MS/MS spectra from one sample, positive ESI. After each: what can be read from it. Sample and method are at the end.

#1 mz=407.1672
87.0442   5% (C4H7O2+)
89.0598   95% (C4H9O2+)
98.9843   9% (H4O4P+)
124.9999   100% (C2H6O4P+)
133.0860   54%
169.0262   40% (C4H10O5P+)
177.1124   11% (C8H17O4+)
213.0525   10% (C6H14O6P+)
257.0772   8%
301.1058   5% (C10H22O8P+)
315.1246   4%
325.1094   4%
343.1240   8%
361.1385   8%
371.1185   6%
389.1325   25%
Identity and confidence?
Ion C14H32O11P+, likely [M+H]+ of C14H31O11P; structure open. Elutes at 2.5 min.
Chance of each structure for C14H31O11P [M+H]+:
- O=P(O)(O)OCCOCCOCCOCCOCCOCCOCCO (in silico): 0.20
- none of these: 0.80

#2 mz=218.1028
84.0446   16% (C4H6NO+)
85.0286   6% (C4H5O2+)
96.0445   13% (C5H6NO+)
97.0286   6% (C5H5O2+)
98.0602   11% (C5H8NO+)
111.0441   5% (C6H7O2+)
126.0551   33% (C6H8NO2+ loss of C3H8O3)
138.0551   100% (C7H8NO2+ loss of C2H8O3)
140.0707   9% (C7H10NO2+ loss of C2H6O3)
141.0550   4% (C7H9O3+ loss of C2H7NO2)
144.0657   15% (C6H10NO3+ loss of C3H6O2)
158.0816   8% (C7H12NO3+ loss of C2H4O2)
168.0657   18% (C8H10NO3+ loss of CH6O2)
182.0811   4% (C9H12NO3+ loss of 2 H2O)
186.0760   6% (C8H12NO4+ loss of CH4O)
200.0922   7% (C9H14NO4+ loss of H2O)
218.1061   19%
Which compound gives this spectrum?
Ion formula C9H16NO5+; adduct and structure open. Elutes at 0.9 min.

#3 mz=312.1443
89.0598   28% (C4H9O2+)
101.0598   11% (C5H9O2+)
117.0547   100% (C5H9O3+)
133.0860   29%
145.0860   11% (C7H13O3+)
161.0810   9% (C7H13O4+)
177.1122   5% (C8H17O4+)
266.1385   9% (C14H20NO4+ loss of CH2O2)
267.1440   65%
295.1754   14%
312.1451   13% (precursor)
Which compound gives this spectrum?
Ion formula C15H22NO6+; adduct and structure open. Elutes at 3.4 min.

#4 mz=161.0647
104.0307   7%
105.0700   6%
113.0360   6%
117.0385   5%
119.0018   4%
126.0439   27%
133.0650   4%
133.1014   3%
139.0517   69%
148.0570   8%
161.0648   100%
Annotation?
Not annotated. Elutes at 3.0 min.

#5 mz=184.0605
110.0602   3% (C6H8NO+ loss of C2H2O3)
124.0758   4%
124.1120   2%
125.0599   2% (C7H9O2+ loss of CHNO2)
138.0914   2%
142.0500   1% (C6H8NO3+ loss of C2H2O)
142.0863   2%
152.0709   2%
152.1071   6%
166.0500   32% (C8H8NO3+ loss of H2O)
166.0860   3%
166.1593   2%
184.0606   100% (precursor)
Best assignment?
Ion C8H10NO4+, likely [M+H]+ of C8H9NO4; structure open. Elutes at 2.2 min.

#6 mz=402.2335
75.0444   7% (C3H7O2+)
87.0442   8% (C4H7O2+)
89.0598   59% (C4H9O2+)
133.0860   52%
151.0965   5% (C6H15O4+)
177.1124   9% (C8H17O4+)
195.1228   5% (C8H19O5+)
239.1492   100% (C10H23O6+)
321.0971   4%
349.0911   4%
357.2124   6% (C15H33O9+ loss of CH3NO)
367.1021   5%
Identity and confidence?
Ion C16H36NO10+, likely [M+NH4]+ of C16H32O10; structure open. Class: Organooxygen compounds. Elutes at 3.1 min.

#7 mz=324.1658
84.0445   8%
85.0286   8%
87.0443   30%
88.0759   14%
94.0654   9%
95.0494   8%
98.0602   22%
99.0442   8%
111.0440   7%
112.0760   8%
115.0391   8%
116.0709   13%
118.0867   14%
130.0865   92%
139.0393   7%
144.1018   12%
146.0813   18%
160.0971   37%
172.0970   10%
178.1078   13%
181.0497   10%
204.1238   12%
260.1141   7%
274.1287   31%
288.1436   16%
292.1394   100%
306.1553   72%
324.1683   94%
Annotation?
Not annotated. Elutes at 0.9 min.

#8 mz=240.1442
87.0441   5% (C4H7O2+)
89.0597   5% (C4H9O2+)
103.0390   9% (C4H7O3+)
103.0753   27% (C5H11O2+)
117.0546   100% (C5H9O3+)
163.0965   8% (C7H15O4+ loss of C2H7NO2)
223.1176   24% (C9H19O6+ loss of NH3)
What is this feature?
Ion formula C9H22NO6+; adduct and structure open. Elutes at 2.9 min.

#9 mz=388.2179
89.0598   59% (C4H9O2+)
133.0860   48%
177.1123   8% (C8H17O4+)
195.1228   5% (C8H19O5+)
239.1492   100% (C10H23O6+)
335.1128   4%
353.0864   5%
353.1240   4%
Which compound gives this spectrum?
Ion C15H34NO10+, likely [M+NH4]+ of C15H30O10; structure open. Elutes at 2.6 min.

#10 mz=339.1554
124.0757   5% (C7H10NO+)
128.0708   6% (C6H10NO2+)
173.0960   5% (C12H13O+)
185.0962   5% (C13H13O+)
187.1117   5% (C13H15O+)
189.0902   5% (C12H13O2+)
201.0906   6% (C13H13O2+)
203.1060   5% (C13H15O2+)
215.1055   5%
219.0996   5%
229.0855   6% (C14H13O3+)
247.0939   6%
257.1172   5%
261.1215   5%
275.0938   8%
275.1338   7%
279.1340   6% (C14H19N2O4+ loss of C2H4O2)
289.1185   6% (C15H17N2O4+ loss of CH6O2)
293.1075   7%
293.1472   6%
303.0904   5%
303.1320   18%
304.1188   6% (C16H18NO5+ loss of H2O + NH3)
307.1296   10% (C15H19N2O5+ loss of CH4O)
321.1057   15%
321.1444   44% (C16H21N2O5+ loss of H2O)
322.1295   9% (C16H20NO6+ loss of NH3)
339.1560   100% (precursor)
Best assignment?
Ion formula C16H23N2O6+; adduct and structure open. Elutes at 3.2 min.
Chance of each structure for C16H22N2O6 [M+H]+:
- Pyriferine b, C=C1CCC(OC)C(=O)C1=C(O)C1(C)NC(=O)CCC(N)C(=O)O1: 0.13
- none of these: 0.87

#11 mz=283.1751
89.0598   100% (C4H9O2+)
133.0860   47%
177.1123   10% (C8H17O4+)
223.1450   5%
265.1181   7%
What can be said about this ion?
Ion formula C12H27O7+; adduct and structure open. Class: Organooxygen compounds. May be an in-source fragment. Elutes at 3.2 min.

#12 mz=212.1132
85.0286   100% (C4H5O2+)
87.0442   4% (C4H7O2+)
89.0599   7% (C4H9O2+)
91.0391   17% (C3H7O3+)
97.0286   18% (C5H5O2+)
99.0442   10% (C5H7O2+)
100.0247   4%
124.0396   4%
127.0391   68% (C6H7O3+ loss of CH11NO3)
145.0498   71% (C6H9O4+ loss of CH9NO2)
159.0659   6% (C7H11O4+ loss of 2 H2O + NH3)
163.0604   30% (C6H11O5+ loss of CH7NO)
179.9814   12%
180.0871   5% (C6H14NO5+ loss of CH4O)
194.0803   4%
195.1234   5%
197.9919   16%
Best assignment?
Ion C7H18NO6+, likely [M+NH4]+ of C7H14O6; structure open. Class: Organooxygen compounds. Elutes at 0.9 min.
Chance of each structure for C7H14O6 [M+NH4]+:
- Methyl beta-galactoside, COC1OC(CO)C(O)C(O)C1O: 0.50
- 1-(5-hydroxy-4-methoxy-1,3-dioxan-2-yl)ethane-1,2-diol, COC1OC(C(O)CO)OCC1O: 0.11
- none of these: 0.39

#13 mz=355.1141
85.0287   4% (C4H5O2+)
110.0603   4% (C6H8NO+)
229.0984   7%
247.1082   7% (C13H15N2O3+)
257.0925   6% (C14H13N2O3+ loss of CH6O5)
263.1025   4% (C13H15N2O4+ loss of C2H4O4)
273.0879   7% (C14H13N2O4+ loss of CH6O4)
275.1034   13% (C14H15N2O4+ loss of CH4O4)
277.0814   3% (C13H13N2O5+ loss of C2H6O3)
291.0980   18% (C14H15N2O5+ loss of CH2O2 + H2O)
292.0834   4%
293.1137   9% (C14H17N2O5+ loss of CH2O3)
295.0922   4% (C13H15N2O6+ loss of C2H4O2)
309.1086   11% (C14H17N2O6+ loss of CH2O2)
319.0933   24% (C15H15N2O6+ loss of 2 H2O)
319.1298   5%
320.0769   4% (C15H14NO7+ loss of H2O + NH3)
337.1036   83% (C15H17N2O7+ loss of H2O)
337.1407   8%
338.0864   6% (C15H16NO8+ loss of NH3)
355.1142   100% (precursor)
Identity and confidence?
Ion C15H19N2O8+, likely [M+H]+ of C15H18N2O8; structure open. Elutes at 1.0 min.
Chance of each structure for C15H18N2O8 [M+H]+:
- O=C(O)CCCC(NC=CC1=CC(C(=O)O)=NC(C(=O)O)C1)C(=O)O (in silico): 0.08
- Nc1c(CC(=O)O)c(N)c(CC(=O)O)c(CC(=O)O)c1CCC(=O)O: 0.04
- Nc1c(CCC(=O)O)c(CC(=O)O)c(N)c(CC(=O)O)c1CC(=O)O: 0.03
- none of these: 0.85

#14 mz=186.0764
81.0337   5% (C5H5O+)
83.0495   5% (C5H7O+)
84.0446   16% (C4H6NO+)
96.0445   20% (C5H6NO+ loss of C3H6O3)
97.0286   11% (C5H5O2+ loss of C3H7NO2)
98.0602   30% (C5H8NO+ loss of C3H4O3)
108.0446   6% (C6H6NO+ loss of C2H6O3)
108.0808   6% (C7H10N+ loss of CH2O4)
109.0285   6% (C6H5O2+ loss of C2H7NO2)
112.0758   5% (C6H10NO+ loss of C2H2O3)
122.0602   4% (C7H8NO+ loss of CH2O2 + H2O)
122.0968   5%
126.0551   66% (C6H8NO2+ loss of C2H4O2)
126.0914   13%
127.0394   10% (C6H7O3+ loss of C2H5NO)
128.0708   10% (C6H10NO2+ loss of C2H2O2)
136.0758   8%
138.0551   100% (C7H8NO2+ loss of CH4O2)
140.0707   21% (C7H10NO2+ loss of CH2O2)
140.1071   9%
142.0390   5%
144.0657   68% (C6H10NO3+ loss of C2H2O)
150.0550   7% (C8H8NO2+ loss of 2 H2O)
150.0916   16%
154.0864   12%
168.0656   28% (C8H10NO3+ loss of H2O)
168.1020   39%
186.0763   55% (precursor)
Best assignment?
Ion formula C8H12NO4+; adduct and structure open. May be an in-source fragment. Elutes at 0.9 min.

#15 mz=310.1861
88.0758   21% (C4H10NO+)
89.0598   5% (C4H9O2+)
114.0914   5% (C6H12NO+)
116.0707   100% (C5H10NO2+)
124.1123   7% (C8H14N+)
132.1020   4% (C6H14NO2+)
160.0970   55% (C7H14NO3+)
176.1286   5% (C8H18NO3+)
204.1231   35% (C9H18NO4+)
220.1546   4% (C10H22NO4+ loss of C3H6O3)
246.0760   6%
246.1122   8%
248.1494   9% (C11H22NO5+ loss of C2H6O2)
264.0877   6%
264.1241   8%
264.1806   5% (C12H26NO5+ loss of CH2O2)
274.0716   5%
274.1081   6%
282.1917   8% (C12H28NO6+ loss of CO)
292.0826   13%
292.1193   19%
292.1761   25% (C13H26NO6+ loss of H2O)
293.1147   4%
Best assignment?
Ion C13H28NO7+, likely [M+H]+ of C13H27NO7; structure open. Elutes at 2.7 min.

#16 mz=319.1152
83.0495   5% (C5H7O+)
87.0443   4% (C4H7O2+)
89.0598   100% (C4H9O2+)
98.9842   7% (H4O4P+)
125.0000   64% (C2H6O4P+)
133.0860   73%
169.0262   30% (C4H10O5P+)
177.1124   5% (C8H17O4+)
187.0370   5% (C4H12O6P+)
213.0523   5% (C6H14O6P+)
301.0818   5%
301.1166   7%
301.1435   8%
Best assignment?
Ion C10H24O9P+, likely [M+H]+ of C10H23O9P; structure open. Class: Organic phosphoric acids and derivatives. Elutes at 1.2 min.
Chance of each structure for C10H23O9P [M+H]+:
- O=P(O)(O)OCCOCCOCCOCCOCCO (in silico): 0.22
- none of these: 0.78

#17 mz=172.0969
83.0492   3% (C5H7O+ loss of C3H7NO2)
85.0650   12% (C5H9O+ loss of C3H5NO2)
95.0492   7% (C6H7O+ loss of C2H7NO2)
96.0445   66% (C5H6NO+ loss of C3H8O2)
98.0602   9% (C5H8NO+ loss of C3H6O2)
110.0602   8% (C6H8NO+ loss of C2H6O2)
112.0394   3% (C5H6NO2+ loss of C3H8O)
112.0759   7% (C6H10NO+ loss of C2H4O2)
113.0598   58% (C6H9O2+ loss of C2H5NO)
125.9612   3%
126.0551   3% (C6H8NO2+ loss of C2H6O)
130.0865   5% (C6H12NO2+ loss of C2H2O)
130.9665   3%
131.0704   5% (C6H11O3+ loss of C2H3N)
148.9772   13%
154.0864   31% (C8H12NO2+ loss of H2O)
172.0970   100% (precursor)
What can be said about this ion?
Ion formula C8H14NO3+; adduct and structure open. Elutes at 1.2 min.

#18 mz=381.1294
109.0648   6% (C7H9O+)
111.0440   7% (C6H7O2+)
152.0706   6% (C8H10NO2+)
171.0808   6% (C12H11O+)
199.0756   6% (C13H11O2+)
201.0914   6% (C13H13O2+)
227.1067   6% (C15H15O2+)
229.0861   7% (C14H13O3+)
244.0966   6% (C14H14NO3+)
272.0912   7% (C15H14NO4+)
289.1132   8%
299.0962   9%
303.0955   10% (C12H17NO8+•)
303.1306   6%
317.1117   25% (C13H19NO8+•)
318.0995   11%
319.1289   8% (C16H19N2O5+ loss of CH2O3)
321.1074   8% (C15H17N2O6+ loss of C2H4O2)
335.0806   6%
335.1238   25% (C16H19N2O6+ loss of CH2O2)
336.1105   6%
345.1061   24%
345.1433   7%
363.0793   9%
363.1191   66% (C17H19N2O7+ loss of H2O)
363.1637   13%
364.1038   14% (C17H18NO8+ loss of NH3)
381.1292   100% (precursor)
Best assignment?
Ion C17H21N2O8+; neutral C17H20N2O8, RDBE 9; structure open. Elutes at 1.5 min.

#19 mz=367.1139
85.0287   8% (C4H5O2+)
99.0442   7% (C5H7O2+)
109.0648   7% (C7H9O+)
110.0603   8% (C6H8NO+)
188.0708   13% (C11H10NO2+)
202.0863   7% (C12H12NO2+)
230.0813   15% (C13H12NO3+)
232.0973   7% (C13H14NO3+)
247.1070   11% (C13H15N2O3+)
258.0766   7% (C14H12NO4+)
259.1048   9%
260.0918   9% (C14H14NO4+)
275.1033   8% (C14H15N2O4+ loss of C2H4O4)
277.1188   10% (C14H17N2O4+ loss of C2H2O4)
303.0967   25%
303.1312   10%
304.0831   9%
305.1128   11% (C15H17N2O5+ loss of CH2O3)
307.0929   10% (C14H15N2O6+ loss of C2H4O2)
321.1078   30% (C15H17N2O6+ loss of CH2O2)
321.1454   9%
331.0913   26%
331.1283   13%
349.1031   71% (C16H17N2O7+ loss of H2O)
349.1408   34%
350.0892   15%
350.1324   9%
367.1129   100% (precursor)
Best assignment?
Ion formula C16H19N2O8+; adduct and structure open. Elutes at 1.2 min.

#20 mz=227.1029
84.0810   6% (C5H10N+)
85.0286   3% (C4H5O2+)
86.0602   19% (C4H8NO+)
93.0699   3% (C7H9+)
95.0857   2% (C7H11+)
99.0442   3% (C5H7O2+)
107.0857   3% (C8H11+)
109.0651   4% (C7H9O+)
111.0444   3% (C6H7O2+)
114.0551   7% (C5H8NO2+)
121.0651   4% (C8H9O+)
121.1016   4% (C9H13+)
123.0804   5% (C8H11O+)
128.0426   3%
149.0605   3% (C9H9O2+ loss of CH6N2O2)
149.0965   3%
153.0918   3% (C9H13O2+ loss of CH2N2O2)
164.0704   3% (C9H10NO2+ loss of CH5NO2)
167.0700   3% (C9H11O3+ loss of CH4N2O)
167.0823   4% (C8H11N2O2+ loss of C2H4O2)
168.0653   3% (C8H10NO3+ loss of C2H5NO)
168.1020   4% (C9H14NO2+ loss of CHNO2)
181.0981   5% (C9H13N2O2+ loss of CH2O2)
182.0814   8% (C9H12NO3+ loss of CH3NO)
209.0940   8%
209.1304   4%
210.0764   14% (C10H12NO4+ loss of NH3)
227.1035   100% (precursor)
Annotation?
Ion formula C10H15N2O4+; adduct and structure open. Class: Carboxylic acids and derivatives. Elutes at 1.0 min.

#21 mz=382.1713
83.0493   5% (C5H7O+)
84.0446   11% (C4H6NO+)
85.0286   5% (C4H5O2+)
96.0443   9% (C5H6NO+)
97.0286   6% (C5H5O2+)
98.0602   13% (C5H8NO+)
99.0442   6% (C5H7O2+)
110.0602   5% (C6H8NO+)
111.0442   12% (C6H7O2+)
126.0551   43% (C6H8NO2+)
127.0389   5% (C6H7O3+)
138.0551   100% (C7H8NO2+)
140.0706   5% (C7H10NO2+)
144.0656   39% (C6H10NO3+)
168.0658   34% (C8H10NO3+)
186.0762   47% (C8H12NO4+)
190.1067   7% (C8H16NO4+)
204.0868   54% (C8H14NO5+)
210.0763   4% (C10H12NO4+)
318.1039   5%
336.1091   6%
339.1662   4% (C14H27O9+ loss of HNCO)
346.0953   7%
364.1042   17%
364.1548   5%
365.0945   6%
365.1365   10%
Identity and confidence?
Ion C15H28NO10+, likely [M+H]+ of C15H27NO10; structure open. Elutes at 1.1 min.

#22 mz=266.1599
88.0758   11% (C4H10NO+)
89.0598   33% (C4H9O2+)
111.0442   14% (C6H7O2+)
116.0707   16% (C5H10NO2+)
124.0759   16% (C7H10NO+)
132.1023   6% (C6H14NO2+)
133.0860   13%
174.0909   8%
176.1065   7% (C11H14NO+ loss of H10O5)
180.1382   8%
192.1012   7%
195.1231   23% (C8H19O5+ loss of C3H5NO)
198.1125   30% (C10H16NO3+ loss of CH8O3)
202.0864   12%
204.1020   7%
204.1225   6% (C9H18NO4+ loss of C2H6O2)
206.0807   6%
206.1167   6%
220.0969   18%
220.1326   11%
230.0808   11%
234.1126   9%
238.1650   100% (C10H24NO5+ loss of CO)
248.0578   6%
248.0918   48%
248.1284   55%
248.1673   9%
249.1241   7%
What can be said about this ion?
Ion formula C11H24NO6+; adduct and structure open. This ion alone may not settle the call. Elutes at 2.6 min.

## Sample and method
Source given for the study: environmental samples
Acquired on: Q Exactive
Material: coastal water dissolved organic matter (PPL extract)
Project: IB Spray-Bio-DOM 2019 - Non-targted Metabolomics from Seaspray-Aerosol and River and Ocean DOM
